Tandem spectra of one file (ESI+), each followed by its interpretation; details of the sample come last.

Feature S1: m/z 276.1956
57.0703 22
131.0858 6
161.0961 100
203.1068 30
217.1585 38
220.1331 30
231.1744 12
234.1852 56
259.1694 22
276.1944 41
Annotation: The ion is C17H26NO2+. Observed at 12.0 min.
Peak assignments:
  57.0703 C4H9+
  131.0858 C10H11+
  161.0961 C11H13O+
  203.1068 C13H15O2+ (loss of C4H11N)
  217.1585 C15H21O+ (loss of C2H5NO)
  220.1331 C13H18NO2+ (loss of C4H8)
  231.1744 C16H23O+ (loss of CH3NO)
  234.1852 C15H24NO+ (loss of C2H2O)
  259.1694 C17H23O2+ (loss of NH3)
  276.1944 precursor

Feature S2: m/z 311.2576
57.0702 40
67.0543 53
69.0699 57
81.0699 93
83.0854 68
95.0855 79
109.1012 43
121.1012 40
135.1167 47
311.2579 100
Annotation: The ion is C19H35O3+. Class: Glycerolipids. Observed at 12.4 min.
Peak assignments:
  57.0702 C4H9+
  67.0543 C5H7+
  69.0699 C5H9+
  81.0699 C6H9+
  83.0854 C6H11+
  95.0855 C7H11+
  109.1012 C8H13+
  121.1012 C9H13+
  135.1167 C10H15+
  311.2579 precursor

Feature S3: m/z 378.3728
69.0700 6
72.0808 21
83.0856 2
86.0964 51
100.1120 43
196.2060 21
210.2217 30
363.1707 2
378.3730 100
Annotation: Tentative composition C25H48NO+. Observed at 11.9 min.
Peak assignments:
  69.0700 C5H9+
  72.0808 C4H10N+
  83.0856 C6H11+
  86.0964 C5H12N+
  100.1120 C6H14N+
  196.2060 C13H26N+
  210.2217 C14H28N+
  378.3730 precursor

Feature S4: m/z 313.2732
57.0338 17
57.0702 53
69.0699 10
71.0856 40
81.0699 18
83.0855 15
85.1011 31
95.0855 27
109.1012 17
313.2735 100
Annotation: The ion is C19H37O3+. Observed at 12.4 min.
Peak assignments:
  57.0338 C3H5O+
  57.0702 C4H9+
  69.0699 C5H9+
  71.0856 C5H11+
  81.0699 C6H9+
  83.0855 C6H11+
  85.1011 C6H13+
  95.0855 C7H11+
  109.1012 C8H13+
  313.2735 precursor

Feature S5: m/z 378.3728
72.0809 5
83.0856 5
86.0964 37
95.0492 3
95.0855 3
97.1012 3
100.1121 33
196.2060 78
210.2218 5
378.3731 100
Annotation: Tentative composition C25H48NO+. Observed at 11.8 min.
Peak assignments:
  72.0809 C4H10N+
  83.0856 C6H11+
  86.0964 C5H12N+
  95.0492 C6H7O+
  95.0855 C7H11+
  100.1121 C6H14N+
  196.2060 C13H26N+
  210.2218 C14H28N+
  378.3731 precursor

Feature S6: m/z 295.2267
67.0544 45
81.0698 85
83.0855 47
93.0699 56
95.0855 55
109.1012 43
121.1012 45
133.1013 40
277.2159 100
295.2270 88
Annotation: The ion is C18H31O3+. Observed at 11.8 min.
Peak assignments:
  67.0544 C5H7+
  81.0698 C6H9+
  83.0855 C6H11+
  93.0699 C7H9+
  95.0855 C7H11+
  109.1012 C8H13+
  121.1012 C9H13+
  133.1013 C10H13+
  277.2159 C18H29O2+ (loss of H2O)
  295.2270 precursor

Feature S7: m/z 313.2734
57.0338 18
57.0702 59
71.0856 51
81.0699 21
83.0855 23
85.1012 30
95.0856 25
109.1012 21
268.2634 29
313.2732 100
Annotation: The ion is C19H37O3+. Observed at 12.1 min.
Peak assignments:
  57.0338 C3H5O+
  57.0702 C4H9+
  71.0856 C5H11+
  81.0699 C6H9+
  83.0855 C6H11+
  85.1012 C6H13+
  95.0856 C7H11+
  109.1012 C8H13+
  313.2732 precursor

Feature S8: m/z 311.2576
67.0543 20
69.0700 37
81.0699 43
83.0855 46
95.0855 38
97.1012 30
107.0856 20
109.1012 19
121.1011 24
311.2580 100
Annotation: The ion is C19H35O3+. Class: Glycerolipids. Observed at 12.6 min.
Peak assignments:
  67.0543 C5H7+
  69.0700 C5H9+
  81.0699 C6H9+
  83.0855 C6H11+
  95.0855 C7H11+
  97.1012 C7H13+
  107.0856 C8H11+
  109.1012 C8H13+
  121.1011 C9H13+
  311.2580 precursor

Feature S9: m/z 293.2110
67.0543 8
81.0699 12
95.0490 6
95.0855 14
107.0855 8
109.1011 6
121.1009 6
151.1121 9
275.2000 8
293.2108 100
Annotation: The ion is C18H29O3+. Class: Fatty Acyls. Observed at 12.0 min.
Peak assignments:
  67.0543 C5H7+
  81.0699 C6H9+
  95.0490 C6H7O+
  95.0855 C7H11+
  107.0855 C8H11+
  109.1011 C8H13+
  121.1009 C9H13+
  151.1121 C10H15O+
  275.2000 C18H27O2+ (loss of H2O)
  293.2108 precursor

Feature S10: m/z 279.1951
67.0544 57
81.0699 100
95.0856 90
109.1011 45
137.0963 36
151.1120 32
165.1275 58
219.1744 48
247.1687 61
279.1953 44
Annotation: The ion is C17H27O3+. Observed at 12.5 min.
Peak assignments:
  67.0544 C5H7+
  81.0699 C6H9+
  95.0856 C7H11+
  109.1011 C8H13+
  137.0963 C9H13O+
  151.1120 C10H15O+
  165.1275 C11H17O+
  219.1744 C15H23O+ (loss of C2H4O2)
  247.1687 C16H23O2+ (loss of CH4O)
  279.1953 precursor

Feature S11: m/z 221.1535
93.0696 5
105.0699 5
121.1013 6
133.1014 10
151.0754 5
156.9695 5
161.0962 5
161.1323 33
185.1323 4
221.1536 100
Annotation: The ion is C14H21O2+. Observed at 11.9 min.
Peak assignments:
  93.0696 C7H9+
  105.0699 C8H9+
  121.1013 C9H13+
  133.1014 C10H13+ (loss of C4H8O2)
  151.0754 C9H11O2+ (loss of C5H10)
  161.0962 C11H13O+ (loss of C3H8O)
  161.1323 C12H17+ (loss of C2H4O2)
  185.1323 C14H17+ (loss of 2 H2O)
  221.1536 precursor

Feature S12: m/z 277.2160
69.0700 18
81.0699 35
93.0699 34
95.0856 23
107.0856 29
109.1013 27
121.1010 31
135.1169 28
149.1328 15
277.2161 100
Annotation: The ion is C18H29O2+. Class: Fatty Acyls. Observed at 12.1 min.
Peak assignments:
  69.0700 C5H9+
  81.0699 C6H9+
  93.0699 C7H9+
  95.0856 C7H11+
  107.0856 C8H11+
  109.1013 C8H13+
  121.1010 C9H13+
  135.1169 C10H15+
  149.1328 C11H17+
  277.2161 precursor

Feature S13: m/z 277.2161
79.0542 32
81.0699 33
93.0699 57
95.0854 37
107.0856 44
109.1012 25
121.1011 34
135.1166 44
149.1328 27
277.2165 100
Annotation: The ion is C18H29O2+. Observed at 12.0 min.
Peak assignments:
  79.0542 C6H7+
  81.0699 C6H9+
  93.0699 C7H9+
  95.0854 C7H11+
  107.0856 C8H11+
  109.1012 C8H13+
  121.1011 C9H13+
  135.1166 C10H15+
  149.1328 C11H17+
  277.2165 precursor

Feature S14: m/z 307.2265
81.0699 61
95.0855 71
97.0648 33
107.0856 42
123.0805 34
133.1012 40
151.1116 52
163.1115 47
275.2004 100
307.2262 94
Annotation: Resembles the [M+H-2H2O]+ spectrum of FA 18:2;O3 (m/z 293.2111); the precursor differs by +CH2. That gives C19H31O3+. Likely change: one more CH2 (methylated form or homolog). Treat the relationship as a lead only. Observed at 12.2 min.
Peak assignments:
  81.0699 C6H9+
  95.0855 C7H11+
  97.0648 C6H9O+
  107.0856 C8H11+
  123.0805 C8H11O+
  133.1012 C10H13+
  151.1116 C10H15O+
  163.1115 C11H15O+
  275.2004 C18H27O2+ (loss of CH4O)
  307.2262 precursor

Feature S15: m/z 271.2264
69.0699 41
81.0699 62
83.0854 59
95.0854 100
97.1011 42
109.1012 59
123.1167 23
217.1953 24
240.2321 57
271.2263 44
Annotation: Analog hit: 8-hydroxy-8-(3-octyloxiran-2-yl)octanoic acid | CCCCCCCCC1OC1C(O)CCCCCCC(=O)O | [M+H]+ | delta -44.0262 | -C2H4O. Likely C16H30O3, observed as [M+H]+. Treat the relationship as a lead only. Observed at 12.5 min.
Peak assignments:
  69.0699 C5H9+
  81.0699 C6H9+
  83.0854 C6H11+
  95.0854 C7H11+
  97.1011 C7H13+
  109.1012 C8H13+
  123.1167 C9H15+
  217.1953 C16H25+ (loss of 3 H2O)
  271.2263 precursor

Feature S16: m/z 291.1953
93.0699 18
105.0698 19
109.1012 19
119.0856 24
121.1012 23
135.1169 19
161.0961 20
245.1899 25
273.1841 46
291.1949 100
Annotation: Level 3: related to the [M+H]+ ion of 1,7,7-Trimethyl-1,2,3,3a,5a,6,7,8-Octahydrocyclopenta[c]pentalene-4-Carboxylic Acid, CC1CCC2C(C(=O)O)=CC3CC(C)(C)CC132, with +C3H4O (+56.0262 Da). So [M+H]+ of C18H26O3. The link is tentative. Observed at 11.7 min.
Peak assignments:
  93.0699 C7H9+
  105.0698 C8H9+
  109.1012 C8H13+
  119.0856 C9H11+
  121.1012 C9H13+
  135.1169 C10H15+
  161.0961 C11H13O+
  245.1899 C17H25O+ (loss of CH2O2)
  273.1841 C18H25O2+ (loss of H2O)
  291.1949 precursor

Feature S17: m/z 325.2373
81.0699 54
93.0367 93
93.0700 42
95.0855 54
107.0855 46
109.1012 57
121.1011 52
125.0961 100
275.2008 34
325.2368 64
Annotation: The ion is C19H33O4+. Observed at 11.8 min.
Peak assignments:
  81.0699 C6H9+
  93.0700 C7H9+
  95.0855 C7H11+
  107.0855 C8H11+
  109.1012 C8H13+
  121.1011 C9H13+
  125.0961 C8H13O+
  275.2008 C18H27O2+ (loss of CH6O2)
  325.2368 precursor

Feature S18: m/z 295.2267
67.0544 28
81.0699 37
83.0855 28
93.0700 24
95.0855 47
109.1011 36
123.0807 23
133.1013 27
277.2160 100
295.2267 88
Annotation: The ion is C18H31O3+. Observed at 11.9 min.
Peak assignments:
  67.0544 C5H7+
  81.0699 C6H9+
  83.0855 C6H11+
  93.0700 C7H9+
  95.0855 C7H11+
  109.1011 C8H13+
  123.0807 C8H11O+
  133.1013 C10H13+
  277.2160 C18H29O2+ (loss of H2O)
  295.2267 precursor

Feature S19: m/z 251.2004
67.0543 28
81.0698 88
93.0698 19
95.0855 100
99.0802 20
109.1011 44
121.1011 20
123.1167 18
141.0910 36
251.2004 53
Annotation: The ion is C16H27O2+. Observed at 12.2 min.
Peak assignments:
  67.0543 C5H7+
  81.0698 C6H9+
  93.0698 C7H9+
  95.0855 C7H11+
  99.0802 C6H11O+
  109.1011 C8H13+
  121.1011 C9H13+
  123.1167 C9H15+
  141.0910 C8H13O2+
  251.2004 precursor

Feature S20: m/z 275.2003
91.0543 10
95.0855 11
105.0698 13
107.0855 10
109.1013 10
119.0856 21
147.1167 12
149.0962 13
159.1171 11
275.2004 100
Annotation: The ion is C18H27O2+. Class: Fatty Acyls. Observed at 12.3 min.
Peak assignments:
  91.0543 C7H7+
  95.0855 C7H11+
  105.0698 C8H9+
  107.0855 C8H11+
  109.1013 C8H13+
  119.0856 C9H11+
  147.1167 C11H15+
  149.0962 C10H13O+
  159.1171 C12H15+
  275.2004 precursor

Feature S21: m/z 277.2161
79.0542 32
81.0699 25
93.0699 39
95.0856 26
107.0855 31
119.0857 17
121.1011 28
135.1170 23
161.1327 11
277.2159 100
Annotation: The ion is C18H29O2+. Observed at 12.7 min.
Peak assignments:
  79.0542 C6H7+
  81.0699 C6H9+
  93.0699 C7H9+
  95.0856 C7H11+
  107.0855 C8H11+
  119.0857 C9H11+
  121.1011 C9H13+
  135.1170 C10H15+
  161.1327 C12H17+
  277.2159 precursor

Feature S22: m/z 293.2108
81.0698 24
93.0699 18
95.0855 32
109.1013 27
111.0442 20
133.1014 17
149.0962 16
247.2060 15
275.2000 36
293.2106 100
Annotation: The ion is C18H29O3+. Class: Fatty Acyls. Observed at 12.2 min.
Peak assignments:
  81.0698 C6H9+
  93.0699 C7H9+
  95.0855 C7H11+
  109.1013 C8H13+
  111.0442 C6H7O2+
  133.1014 C10H13+
  149.0962 C10H13O+
  247.2060 C17H27O+ (loss of CH2O2)
  275.2000 C18H27O2+ (loss of H2O)
  293.2106 precursor

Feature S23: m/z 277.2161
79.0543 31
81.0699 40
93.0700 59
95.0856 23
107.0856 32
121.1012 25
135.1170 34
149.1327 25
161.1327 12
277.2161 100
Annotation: The ion is C18H29O2+. Observed at 12.8 min.
Peak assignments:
  79.0543 C6H7+
  81.0699 C6H9+
  93.0700 C7H9+
  95.0856 C7H11+
  107.0856 C8H11+
  121.1012 C9H13+
  135.1170 C10H15+
  149.1327 C11H17+
  161.1327 C12H17+
  277.2161 precursor

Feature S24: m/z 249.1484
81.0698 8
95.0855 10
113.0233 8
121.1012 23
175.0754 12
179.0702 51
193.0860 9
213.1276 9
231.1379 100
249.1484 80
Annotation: Ion C15H21O3+, likely [M+H]+ of C15H20O3; structure open. Observed at 11.9 min.
Peak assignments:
  81.0698 C6H9+
  95.0855 C7H11+
  113.0233 C5H5O3+
  121.1012 C9H13+
  175.0754 C11H11O2+ (loss of C4H10O)
  179.0702 C10H11O3+ (loss of C5H10)
  193.0860 C11H13O3+ (loss of C4H8)
  213.1276 C15H17O+ (loss of 2 H2O)
  231.1379 C15H19O2+ (loss of H2O)
  249.1484 precursor

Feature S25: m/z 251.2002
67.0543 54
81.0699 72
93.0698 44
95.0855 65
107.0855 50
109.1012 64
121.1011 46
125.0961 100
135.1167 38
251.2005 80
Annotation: The ion is C16H27O2+. Observed at 12.4 min.
Peak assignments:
  67.0543 C5H7+
  81.0699 C6H9+
  93.0698 C7H9+
  95.0855 C7H11+
  107.0855 C8H11+
  109.1012 C8H13+
  121.1011 C9H13+
  125.0961 C8H13O+
  135.1167 C10H15+
  251.2005 precursor

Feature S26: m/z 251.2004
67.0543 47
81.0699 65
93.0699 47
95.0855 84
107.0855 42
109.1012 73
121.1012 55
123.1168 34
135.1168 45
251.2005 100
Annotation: The ion is C16H27O2+. Observed at 12.5 min.
Peak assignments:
  67.0543 C5H7+
  81.0699 C6H9+
  93.0699 C7H9+
  95.0855 C7H11+
  107.0855 C8H11+
  109.1012 C8H13+
  121.1012 C9H13+
  123.1168 C9H15+
  135.1168 C10H15+
  251.2005 precursor

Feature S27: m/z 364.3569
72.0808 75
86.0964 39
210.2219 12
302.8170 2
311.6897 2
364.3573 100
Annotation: The ion is C24H46NO+. Observed at 11.7 min.
Chance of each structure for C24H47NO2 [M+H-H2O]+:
  3-methyl-2-[[(Z)-octadec-9-enyl]amino]pentanoic acid, CCCCCCCCC=CCCCCCCCCNC(C(=O)O)C(C)CC (8%)
  4-methyl-2-[[(Z)-octadec-9-enyl]amino]pentanoic acid, CCCCCCCCC=CCCCCCCCCNC(CC(C)C)C(=O)O (5%)
  none of these (87%)
Peak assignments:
  72.0808 C4H10N+
  86.0964 C5H12N+
  210.2219 C14H28N+
  364.3573 precursor

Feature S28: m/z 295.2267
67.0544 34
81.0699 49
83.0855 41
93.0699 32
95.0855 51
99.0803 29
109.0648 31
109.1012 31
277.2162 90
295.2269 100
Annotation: The ion is C18H31O3+. Observed at 12.0 min.
Peak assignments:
  67.0544 C5H7+
  81.0699 C6H9+
  83.0855 C6H11+
  93.0699 C7H9+
  95.0855 C7H11+
  99.0803 C6H11O+
  109.0648 C7H9O+
  109.1012 C8H13+
  277.2162 C18H29O2+ (loss of H2O)
  295.2269 precursor

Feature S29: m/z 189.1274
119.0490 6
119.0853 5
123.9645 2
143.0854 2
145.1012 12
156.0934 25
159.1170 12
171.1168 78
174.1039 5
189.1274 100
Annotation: The ion is C13H17O+. Observed at 12.1 min.
Peak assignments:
  119.0490 C8H7O+ (loss of C5H10)
  119.0853 C9H11+ (loss of C4H6O)
  145.1012 C11H13+ (loss of C2H4O)
  156.0934 C12H12+•
  159.1170 C12H15+ (loss of CH2O)
  171.1168 C13H15+ (loss of H2O)
  189.1274 precursor

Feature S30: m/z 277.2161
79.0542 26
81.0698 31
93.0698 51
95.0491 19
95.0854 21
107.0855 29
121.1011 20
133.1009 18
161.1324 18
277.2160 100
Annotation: The ion is C18H29O2+. Observed at 12.8 min.
Peak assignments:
  79.0542 C6H7+
  81.0698 C6H9+
  93.0698 C7H9+
  95.0491 C6H7O+
  95.0854 C7H11+
  107.0855 C8H11+
  121.1011 C9H13+
  133.1009 C10H13+
  161.1324 C12H17+
  277.2160 precursor

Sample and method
Listed for the study as a whole: Synechococcus, environmental samples
Instrument: Q Exactive
Preparation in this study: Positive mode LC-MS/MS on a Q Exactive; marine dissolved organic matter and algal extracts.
Sample metadata: method: positive mode MS/MS, Q Exactive
Dataset: DOM Interlab-LCMS 2021 - lab22
Keywords: interlab study, DOM
